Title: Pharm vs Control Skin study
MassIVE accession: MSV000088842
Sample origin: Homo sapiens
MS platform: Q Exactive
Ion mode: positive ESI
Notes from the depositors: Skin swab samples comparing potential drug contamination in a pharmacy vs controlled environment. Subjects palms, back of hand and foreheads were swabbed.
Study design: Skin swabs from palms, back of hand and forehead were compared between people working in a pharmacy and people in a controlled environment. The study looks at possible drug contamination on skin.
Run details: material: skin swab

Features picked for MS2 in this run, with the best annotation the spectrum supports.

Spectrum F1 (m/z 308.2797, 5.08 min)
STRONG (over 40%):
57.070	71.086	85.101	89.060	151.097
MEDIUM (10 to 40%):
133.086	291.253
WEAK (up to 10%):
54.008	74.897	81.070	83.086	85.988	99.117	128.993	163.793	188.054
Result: C16H38NO4+; most likely C16H34O4 as [M+NH4]+. No structure assigned. Likely class: Organooxygen compounds. Confidence 0.97.
Peak assignments: 57.070: C4H9+; 71.086: C5H11+; 83.086: C6H11+; 85.101: C6H13+; 151.097: C6H15O4+; 291.253: C16H35O4+
Candidates for C16H34O4 [M+NH4]+, with the chance of each: 2-[2-(2-decoxyethoxy)ethoxy]ethanol, CCCCCCCCCCOCCOCCOCCO (0.49); 2-[2-[2-(8-methylnonoxy)ethoxy]ethoxy]ethanol, CC(C)CCCCCCCOCCOCCOCCO (0.14); 2-[2-[2-(3-methylnonoxy)ethoxy]ethoxy]ethanol, CCCCCCC(C)CCOCCOCCOCCO (0.06); 2-[2-[2-(7-methylnonoxy)ethoxy]ethoxy]ethanol, CCC(C)CCCCCCOCCOCCOCCO (0.04); not listed (0.27)

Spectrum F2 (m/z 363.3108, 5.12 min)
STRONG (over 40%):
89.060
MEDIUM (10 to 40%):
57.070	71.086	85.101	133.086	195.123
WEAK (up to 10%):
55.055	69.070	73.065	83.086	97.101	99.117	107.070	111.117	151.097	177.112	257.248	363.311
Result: Level 2: 3,6,9,12-Tetraoxatetracosan-1-ol | C20H42O5 | [M+H]+ | CCCCCCCCCCCCOCCOCCOCCOCCO Chain isomers are possible.
Peak assignments: 55.055: C4H7+; 57.070: C4H9+; 69.070: C5H9+; 71.086: C5H11+; 73.065: C4H9O+; 83.086: C6H11+; 85.101: C6H13+; 97.101: C7H13+; 99.117: C7H15+; 107.070: C4H11O3+; 111.117: C8H15+; 151.097: C6H15O4+; 195.123: C8H19O5+; 257.248: C16H33O2+; 363.311: C20H43O5+ precursor

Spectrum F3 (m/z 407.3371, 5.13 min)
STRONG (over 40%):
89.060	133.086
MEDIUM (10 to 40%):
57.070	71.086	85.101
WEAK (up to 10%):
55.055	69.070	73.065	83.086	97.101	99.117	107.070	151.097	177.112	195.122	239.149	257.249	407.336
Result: The ion is C22H47O6+. Likely class: Organooxygen compounds. Confidence 1.00.
Peak assignments: 57.070: C4H9+; 71.086: C5H11+; 85.101: C6H13+; 239.149: C10H23O6+; 407.336: C22H47O6+ precursor

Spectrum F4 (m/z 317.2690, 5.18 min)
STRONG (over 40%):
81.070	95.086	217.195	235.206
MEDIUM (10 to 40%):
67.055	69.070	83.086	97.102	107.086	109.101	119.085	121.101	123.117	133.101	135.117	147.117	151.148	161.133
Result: C18H37O4+; most likely C18H36O4 as [M+H]+. No structure assigned. Likely class: Fatty Acyls. Confidence 1.00.
Peak assignments: 67.055: C5H7+; 69.070: C5H9+; 81.070: C6H9+; 83.086: C6H11+; 95.086: C7H11+; 97.102: C7H13+; 107.086: C8H11+; 109.101: C8H13+; 119.085: C9H11+; 121.101: C9H13+; 123.117: C9H15+; 133.101: C10H13+; 135.117: C10H15+; 147.117: C11H15+; 151.148: C11H19+; 161.133: C12H17+; 217.195: C16H25+; 235.206: C16H27O+

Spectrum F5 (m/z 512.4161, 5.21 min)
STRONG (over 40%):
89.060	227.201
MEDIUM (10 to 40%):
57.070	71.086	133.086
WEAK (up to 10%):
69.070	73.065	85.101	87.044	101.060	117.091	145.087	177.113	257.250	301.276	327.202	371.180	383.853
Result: C26H58NO8+; most likely C26H54O8 as [M+NH4]+. No structure assigned. Likely class: Organooxygen compounds. Confidence 0.99.
Peak assignments: 57.070: C4H9+; 71.086: C5H11+; 85.101: C6H13+; 89.060: C4H9O2+; 133.086: C6H13O3+; 227.201: C14H27O2+
Candidates for C26H54O8 [M+NH4]+, with the chance of each: Dodecylheptaglycol, CCCCCCCCCCCCOCCOCCOCCOCCOCCOCCOCCO (0.49); not listed (0.51)

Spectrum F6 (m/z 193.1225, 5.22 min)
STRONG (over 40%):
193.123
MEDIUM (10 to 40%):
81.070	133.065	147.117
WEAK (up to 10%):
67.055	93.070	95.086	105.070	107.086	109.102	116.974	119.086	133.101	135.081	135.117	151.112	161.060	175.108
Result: The ion is C12H17O2+. Confidence 0.98.
Peak assignments: 67.055: C5H7+; 81.070: C6H9+; 93.070: C7H9+; 95.086: C7H11+; 105.070: C8H9+; 107.086: C8H11+; 109.102: C8H13+; 119.086: C9H11+; 133.065: C9H9O+; 133.101: C10H13+; 135.081: C9H11O+; 135.117: C10H15+; 147.117: C11H15+; 151.112: C10H15O+; 193.123: C12H17O2+ precursor

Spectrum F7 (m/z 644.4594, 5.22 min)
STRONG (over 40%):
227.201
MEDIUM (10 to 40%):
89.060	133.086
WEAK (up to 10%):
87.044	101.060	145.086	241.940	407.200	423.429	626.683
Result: C31H66NO12+; most likely C31H62O12 as [M+NH4]+. No structure assigned. Confidence 0.99.
Peak assignments: 89.060: C4H9O2+; 133.086: C6H13O3+; 227.201: C14H27O2+
Candidates for C31H62O12 [M+NH4]+, with the chance of each: CCCCCCCCCCCC(=O)OCCOCCOCCOCCOCCOCCOCCOCCOCC(O)CO (0.21); CCCCCCCCCCCC(=O)OCCOCCOCCOCCOCC(O)COCCOCCOCCOCCO (in silico) (0.06); CCCCCCCCCCCC(=O)OCCOCC(O)COCCOCCOCCOCCOCCOCCOCCO (in silico) (0.05); not listed (0.68)

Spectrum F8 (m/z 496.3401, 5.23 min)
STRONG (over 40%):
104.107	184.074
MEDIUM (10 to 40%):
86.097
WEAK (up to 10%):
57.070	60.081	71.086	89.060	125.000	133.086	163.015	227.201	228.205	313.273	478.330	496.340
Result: lysophosphatidylcholine; LPC 16:0; C24H50NO7P; [M+H]+.
Peak assignments: 60.081: C3H10N+; 86.097: C5H12N+; 104.107: C5H14NO+; 125.000: C2H6O4P+; 184.074: C5H15NO4P+; 496.340: C24H51NO7P+ precursor

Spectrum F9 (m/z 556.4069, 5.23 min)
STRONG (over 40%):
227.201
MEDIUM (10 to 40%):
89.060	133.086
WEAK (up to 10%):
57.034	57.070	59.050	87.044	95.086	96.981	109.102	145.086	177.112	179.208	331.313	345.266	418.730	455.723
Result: C27H58NO10+; most likely C27H54O10 as [M+NH4]+. No structure assigned. Likely class: Glycerolipids. Confidence 0.98.
Peak assignments: 89.060: C4H9O2+; 133.086: C6H13O3+; 227.201: C14H27O2+
Candidates for C27H54O10 [M+NH4]+, with the chance of each: CCCCCCCCCCCC(=O)OCCOCC(O)COCCOCCOCCOCCOCCO (in silico) (0.09); CCCCCCCCCCCC(=O)OCCOCCOCC(O)COCCOCCOCCOCCO (in silico) (0.07); not listed (0.84)

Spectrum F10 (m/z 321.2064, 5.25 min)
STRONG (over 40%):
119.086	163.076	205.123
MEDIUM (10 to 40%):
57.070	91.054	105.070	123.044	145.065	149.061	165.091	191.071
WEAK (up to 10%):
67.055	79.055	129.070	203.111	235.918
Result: C19H29O4+; most likely C19H28O4 as [M+H]+. No structure assigned. Confidence 0.74.
Peak assignments: 57.070: C4H9+; 67.055: C5H7+; 79.055: C6H7+; 91.054: C7H7+; 105.070: C8H9+; 119.086: C9H11+; 123.044: C7H7O2+; 129.070: C10H9+; 145.065: C10H9O+; 149.061: C9H9O2+; 163.076: C10H11O2+; 165.091: C10H13O2+; 191.071: C11H11O3+; 205.123: C13H17O2+
Candidates for C19H28O4 [M+H]+, with the chance of each: CC(C)COC(=O)C1=C(C(=O)OCC(C)C)C2C=CC1C2(C)C (0.09); 4-[3,4-bis(2-methylpropoxy)phenyl]pent-3-enoic acid, CC(=CCC(=O)O)c1ccc(OCC(C)C)c(OCC(C)C)c1 (0.05); CC1(C(=O)O)CCc2c(cc(C(C)(C)C)c(O)c2C(C)(C)C)O1 (0.04); CC(C)COC(=O)C1=C(C(=O)OCC(C)C)C=CC(C)(C)C=C1 (0.03); not listed (0.79)

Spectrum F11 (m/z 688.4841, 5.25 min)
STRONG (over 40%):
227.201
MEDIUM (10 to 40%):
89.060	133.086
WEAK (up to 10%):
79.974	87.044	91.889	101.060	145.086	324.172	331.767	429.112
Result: C33H70NO13+; most likely C33H66O13 as [M+NH4]+. No structure assigned. Confidence 0.99.
Peak assignments: 89.060: C4H9O2+; 101.060: C5H9O2+; 133.086: C6H13O3+; 145.086: C7H13O3+; 227.201: C14H27O2+
Candidates for C33H66O13 [M+NH4]+, with the chance of each: CCCCCCCCCCCC(=O)OCCOCCOCCOCCOCCOCC(O)COCCOCCOCCOCCO (in silico) (0.09); CCCCCCCCCCCC(=O)OCCOCCOCCOCCOCCOCCOCCOCCOCCOCC(O)CO (in silico) (0.05); not listed (0.86)

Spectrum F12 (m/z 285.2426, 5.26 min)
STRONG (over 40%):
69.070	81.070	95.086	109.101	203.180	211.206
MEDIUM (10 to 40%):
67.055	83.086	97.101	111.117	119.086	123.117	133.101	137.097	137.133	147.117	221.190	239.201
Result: C17H33O3+; most likely C17H32O3 as [M+H]+. No structure assigned. Confidence 0.75.
Peak assignments: 67.055: C5H7+; 69.070: C5H9+; 81.070: C6H9+; 83.086: C6H11+; 95.086: C7H11+; 97.101: C7H13+; 109.101: C8H13+; 111.117: C8H15+; 119.086: C9H11+; 123.117: C9H15+; 133.101: C10H13+; 137.097: C9H13O+; 137.133: C10H17+; 147.117: C11H15+; 203.180: C15H23+; 211.206: C14H27O+; 221.190: C15H25O+; 239.201: C15H27O2+

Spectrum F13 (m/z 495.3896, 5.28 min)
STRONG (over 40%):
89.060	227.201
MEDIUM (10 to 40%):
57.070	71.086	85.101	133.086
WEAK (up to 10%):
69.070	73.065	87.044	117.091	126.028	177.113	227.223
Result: The ion is C26H55O8+. Likely class: Organooxygen compounds. Confidence 0.91.
Peak assignments: 57.070: C4H9+; 71.086: C5H11+; 73.065: C4H9O+; 85.101: C6H13+; 89.060: C4H9O2+; 133.086: C6H13O3+; 177.113: C8H17O4+; 227.201: C14H27O2+

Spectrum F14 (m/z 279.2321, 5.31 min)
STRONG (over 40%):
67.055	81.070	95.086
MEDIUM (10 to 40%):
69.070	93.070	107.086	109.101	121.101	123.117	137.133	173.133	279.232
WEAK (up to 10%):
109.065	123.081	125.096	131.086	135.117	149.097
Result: The ion is C18H31O2+. Likely class: Fatty Acyls. Confidence 1.00.
Peak assignments: 67.055: C5H7+; 69.070: C5H9+; 81.070: C6H9+; 93.070: C7H9+; 95.086: C7H11+; 107.086: C8H11+; 109.065: C7H9O+; 109.101: C8H13+; 121.101: C9H13+; 123.081: C8H11O+; 123.117: C9H15+; 125.096: C8H13O+; 131.086: C10H11+; 135.117: C10H15+; 137.133: C10H17+; 149.097: C10H13O+; 279.232: C18H31O2+ precursor

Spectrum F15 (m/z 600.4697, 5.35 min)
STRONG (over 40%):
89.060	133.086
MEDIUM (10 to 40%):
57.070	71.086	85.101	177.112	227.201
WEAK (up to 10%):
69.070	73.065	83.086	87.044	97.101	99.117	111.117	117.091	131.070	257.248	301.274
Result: [M+NH4]+, C30H62O10, CCCCCCCCCCCCOCCOCCOCCOCCOCCOCCOCCOCCOCCO, Polidocanol [level 2] Chain isomers are possible. Compound class: Organooxygen compounds.
Peak assignments: 57.070: C4H9+; 69.070: C5H9+; 71.086: C5H11+; 73.065: C4H9O+; 83.086: C6H11+; 85.101: C6H13+; 87.044: C4H7O2+; 89.060: C4H9O2+; 97.101: C7H13+; 99.117: C7H15+; 111.117: C8H15+; 117.091: C6H13O2+; 131.070: C6H11O3+; 133.086: C6H13O3+; 177.112: C8H17O4+; 257.248: C16H33O2+; 301.274: C18H37O3+

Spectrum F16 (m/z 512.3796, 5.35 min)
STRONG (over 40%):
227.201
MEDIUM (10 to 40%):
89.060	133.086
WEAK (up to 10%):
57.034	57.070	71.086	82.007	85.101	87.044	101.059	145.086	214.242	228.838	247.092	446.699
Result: C25H54NO9+; most likely C25H50O9 as [M+NH4]+. No structure assigned. Confidence 0.99.
Peak assignments: 57.070: C4H9+; 71.086: C5H11+; 85.101: C6H13+; 89.060: C4H9O2+; 133.086: C6H13O3+; 227.201: C14H27O2+

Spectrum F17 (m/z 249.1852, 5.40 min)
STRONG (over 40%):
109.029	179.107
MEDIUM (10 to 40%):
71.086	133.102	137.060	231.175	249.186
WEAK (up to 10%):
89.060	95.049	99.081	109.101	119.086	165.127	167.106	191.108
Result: The ion is C16H25O2+. Confidence 0.99.
Peak assignments: 71.086: C5H11+; 95.049: C6H7O+; 99.081: C6H11O+; 109.029: C6H5O2+; 109.101: C8H13+; 119.086: C9H11+; 133.102: C10H13+; 137.060: C8H9O2+; 165.127: C11H17O+; 179.107: C11H15O2+; 231.175: C16H23O+; 249.186: C16H25O2+ precursor

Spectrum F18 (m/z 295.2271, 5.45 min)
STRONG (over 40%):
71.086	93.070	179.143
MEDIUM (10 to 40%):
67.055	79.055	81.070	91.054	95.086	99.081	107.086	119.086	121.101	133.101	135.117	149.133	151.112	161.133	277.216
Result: FA 18:3;O, C18H30O3, [M+H]+ (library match).
Peak assignments: 67.055: C5H7+; 71.086: C5H11+; 79.055: C6H7+; 81.070: C6H9+; 91.054: C7H7+; 93.070: C7H9+; 95.086: C7H11+; 99.081: C6H11O+; 107.086: C8H11+; 119.086: C9H11+; 121.101: C9H13+; 133.101: C10H13+; 135.117: C10H15+; 149.133: C11H17+; 151.112: C10H15O+; 161.133: C12H17+; 179.143: C12H19O+; 277.216: C18H29O2+

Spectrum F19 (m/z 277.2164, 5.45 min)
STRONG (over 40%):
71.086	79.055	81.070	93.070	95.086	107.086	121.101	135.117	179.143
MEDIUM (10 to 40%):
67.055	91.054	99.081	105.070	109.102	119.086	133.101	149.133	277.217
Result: The ion is C18H29O2+. Confidence 1.00.
Peak assignments: 67.055: C5H7+; 71.086: C5H11+; 79.055: C6H7+; 81.070: C6H9+; 91.054: C7H7+; 93.070: C7H9+; 95.086: C7H11+; 99.081: C6H11O+; 105.070: C8H9+; 107.086: C8H11+; 109.102: C8H13+; 119.086: C9H11+; 121.101: C9H13+; 133.101: C10H13+; 135.117: C10H15+; 149.133: C11H17+; 179.143: C12H19O+; 277.217: C18H29O2+ precursor

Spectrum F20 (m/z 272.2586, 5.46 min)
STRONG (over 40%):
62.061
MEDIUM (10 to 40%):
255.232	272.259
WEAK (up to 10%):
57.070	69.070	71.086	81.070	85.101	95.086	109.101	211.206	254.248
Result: Level 2: Myristoyl Ethanolamide | C16H33NO2 | [M+H]+ | CCCCCCCCCCCCCC(=O)NCCO Lipid shorthand: NAE 14:0. The spectrum does not place double bonds or branches.
Peak assignments: 57.070: C4H9+; 62.061: C2H8NO+; 69.070: C5H9+; 71.086: C5H11+; 81.070: C6H9+; 85.101: C6H13+; 95.086: C7H11+; 254.248: C16H32NO+; 272.259: C16H34NO2+ precursor
